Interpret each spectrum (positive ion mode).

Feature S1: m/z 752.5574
pic 146.9831 / 399 = C4H4O4P+ | pic 184.0742 / 910 | pic 185.0768 / 113 | pic 203.1781 / 114 = C15H23+ | pic 361.2744 / 999 = C23H37O3+ | pic 362.2776 / 395 | pic 387.2871 / 177 = C25H39O3+ | pic 390.2737 / 162 = C20H41NO4P+ | pic 392.2929 / 126 | pic 549.4860 / 216 = C35H65O4+ | pic 571.4700 / 224 = C37H63O4+ | pic 613.5526 / 107 = C41H73O3+ | pic 695.4596 / 218 | pic 697.4819 / 112
Interpretation: Composition C43H79NO7P+; not identified further. Class: Glycerophospholipids. Eluted at 10.2 min.

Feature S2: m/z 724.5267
pic 146.9838 / 56 = C4H4O4P+ | pic 184.0741 / 999 | pic 185.0756 / 181 | pic 269.2278 / 41 = C20H29+ | pic 279.2659 / 66 = C19H35O+ | pic 339.2902 / 57 = C21H39O3+ | pic 361.2718 / 481 = C23H37O3+ | pic 362.2758 / 137 | pic 363.2830 / 61 | pic 364.2599 / 195 | pic 540.4747 / 77 = C36H62NO2+ | pic 583.5055 / 44 = C39H67O3+ | pic 664.4677 / 78 = C38H67NO6P+ (C3H8O lost) | pic 724.5323 / 45 = C41H75NO7P+ (precursor)
Interpretation: Composition C41H75NO7P+; not identified further. Class: Glycerophospholipids. Eluted at 10.5 min.

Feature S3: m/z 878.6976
pic 104.1113 / 62 | pic 124.9969 / 34 | pic 184.0732 / 999 | pic 184.1966 / 43 | pic 185.0751 / 81 | pic 264.2697 / 44 = C18H34N+ | pic 305.9827 / 42 | pic 562.3091 / 33 | pic 605.5381 / 33 | pic 692.5927 / 45 = C39H83NO6P+ | pic 815.5855 / 57 | pic 820.1663 / 33 | pic 874.6774 / 62 | pic 878.6941 / 160 = C52H97NO7P+ (precursor)
Interpretation: ether phosphatidylcholine; PC O-44:5; C52H96NO7P; [M+H]+. Eluted at 10.7 min.

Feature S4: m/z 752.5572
pic 146.9837 / 93 = C4H4O4P+ | pic 184.0743 / 692 | pic 185.0773 / 88 | pic 269.2268 / 106 = C20H29+ | pic 307.2992 / 118 = C21H39O+ | pic 361.2729 / 999 = C23H37O3+ | pic 362.2766 / 218 | pic 387.2901 / 109 = C25H39O3+ | pic 390.2766 / 136 | pic 392.2931 / 140 | pic 573.4869 / 88 = C37H65O4+ | pic 609.5313 / 84 | pic 695.4650 / 94 | pic 697.4821 / 87
Interpretation: Composition C43H79NO7P+; not identified further. Class: Glycerophospholipids. Eluted at 10.5 min.

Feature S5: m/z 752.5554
pic 146.9830 / 252 = C4H4O4P+ | pic 184.0737 / 727 | pic 185.0770 / 112 | pic 203.1812 / 99 | pic 361.2732 / 999 = C23H37O3+ | pic 362.2748 / 278 | pic 363.2838 / 96 | pic 387.2877 / 191 = C25H39O3+ | pic 390.2764 / 253 | pic 392.2928 / 99 | pic 571.4661 / 225 | pic 573.4777 / 104 | pic 695.4567 / 206 | pic 697.4800 / 90
Interpretation: Composition C43H79NO7P+; not identified further. Class: Glycerophospholipids. Eluted at 10.1 min.

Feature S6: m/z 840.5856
pic 95.0926 / 52 | pic 184.0746 / 999 | pic 185.0772 / 123 | pic 187.0781 / 46 | pic 290.2934 / 37 | pic 441.2098 / 38 | pic 530.3781 / 37 | pic 655.5673 / 37 | pic 656.5948 / 52 | pic 658.5476 / 64 | pic 779.5509 / 60 | pic 781.5118 / 90 = C45H75NaO7P+ (C3H9N lost) | pic 838.6174 / 78 | pic 840.5920 / 108 = C48H84NNaO7P+ (precursor)
Interpretation: Composition C48H84NNaO7P+; not identified further. Class: Glycerophospholipids. Another ion of the same compound would help confirm this. Eluted at 10.4 min.

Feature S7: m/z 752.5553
pic 146.9851 / 78 = C4H4O4P+ | pic 184.0751 / 701 | pic 185.0753 / 78 | pic 203.1767 / 98 | pic 307.2993 / 104 = C21H39O+ | pic 361.2719 / 999 = C23H37O3+ | pic 362.2776 / 241 | pic 390.2725 / 121 = C20H41NO4P+ | pic 392.2943 / 217 | pic 551.4998 / 89 = C35H67O4+ | pic 573.4794 / 77 | pic 611.5338 / 77 | pic 613.5558 / 139 = C41H73O3+ | pic 697.4762 / 103
Interpretation: Composition C43H79NO7P+; not identified further. Class: Glycerophospholipids. Eluted at 10.7 min.

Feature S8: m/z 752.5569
pic 131.0874 / 91 | pic 146.9838 / 124 = C4H4O4P+ | pic 184.0742 / 790 | pic 203.1806 / 176 | pic 307.2977 / 162 = C21H39O+ | pic 337.2705 / 94 = C21H37O3+ | pic 361.2728 / 999 = C23H37O3+ | pic 362.2744 / 358 | pic 387.2866 / 115 = C25H39O3+ | pic 390.2757 / 155 | pic 392.2957 / 251 = C27H38NO+ | pic 393.2953 / 82 | pic 611.5469 / 152 | pic 613.5549 / 94 = C41H73O3+
Interpretation: Composition C43H79NO7P+; not identified further. Class: Glycerophospholipids. Eluted at 10.7 min.

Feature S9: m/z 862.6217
pic 184.0707 / 78 | pic 185.0723 / 79 | pic 252.2640 / 81 | pic 264.2688 / 999 = C18H34N+ | pic 265.2712 / 198 | pic 282.2754 / 134 | pic 502.4929 / 225 | pic 520.5083 / 818 = C34H66NO2+ | pic 521.5083 / 353 | pic 522.5123 / 56 | pic 761.5859 / 57 | pic 844.6144 / 149 = C46H86NO12+ (H2O lost) | pic 846.6138 / 76 | pic 862.6312 / 49 = C46H88NO13+ (precursor)
Interpretation: [M+H]+ of Hex2Cer 18:1;O2/16:0, C46H87NO13; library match, given at the level the spectrum supports. Compound class: dihexosylceramide. Eluted at 10.6 min.

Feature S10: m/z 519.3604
pic 120.0820 / 143 | pic 166.0865 / 169 = C9H12NO2+ | pic 174.0928 / 105 = C8H16NOS+ | pic 184.0740 / 81 | pic 206.0630 / 134 = C11H12NOS+ | pic 268.0883 / 58 | pic 268.2999 / 225 = C18H38N+ | pic 269.3011 / 92 | pic 283.2486 / 71 | pic 326.2870 / 999 = C20H40NS+ | pic 327.2893 / 202 | pic 416.3562 / 115 | pic 417.3558 / 92 = C28H49S+ | pic 519.3632 / 114 = C30H51N2O3S+ (precursor)
Interpretation: Likely formula C30H50N2O3S ([M+H]+, ion C30H51N2O3S+). Class: Carboxylic acids and derivatives. Eluted at 10.1 min.
Chance of each structure for C30H50N2O3S [M+H]+: CCCCCCCCC=CCCCCCCCCNC(CS)C(=O)NC(Cc1ccccc1)C(=O)O (in silico) (0.21) | something else (0.79)

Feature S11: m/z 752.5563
pic 146.9844 / 187 = C4H4O4P+ | pic 184.0740 / 699 | pic 185.0791 / 85 | pic 203.1792 / 82 = C15H23+ | pic 339.2882 / 91 = C21H39O3+ | pic 361.2705 / 999 = C23H37O3+ | pic 362.2776 / 267 | pic 387.2893 / 89 = C25H39O3+ | pic 390.2769 / 137 | pic 392.2958 / 143 = C27H38NO+ | pic 393.2961 / 87 = C24H41O4+ | pic 571.4667 / 162 | pic 695.4587 / 104 | pic 697.4673 / 95
Interpretation: Composition C43H79NO7P+; not identified further. Class: Glycerophospholipids. Eluted at 10.5 min.

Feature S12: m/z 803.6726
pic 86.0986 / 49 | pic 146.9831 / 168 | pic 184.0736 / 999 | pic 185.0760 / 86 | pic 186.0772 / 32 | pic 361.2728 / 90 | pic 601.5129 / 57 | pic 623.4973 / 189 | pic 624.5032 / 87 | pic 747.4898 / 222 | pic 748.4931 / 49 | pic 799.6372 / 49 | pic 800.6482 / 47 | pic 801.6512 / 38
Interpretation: Unknown. Eluted at 10.7 min.

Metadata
Species: Homo sapiens
MS platform: maXis
Method: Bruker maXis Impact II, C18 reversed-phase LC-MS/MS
Material: sputum
Clinical group: cystic fibrosis
Extract: ethyl acetate and methanol
Data set: Longitudinal CF Sputum Samples
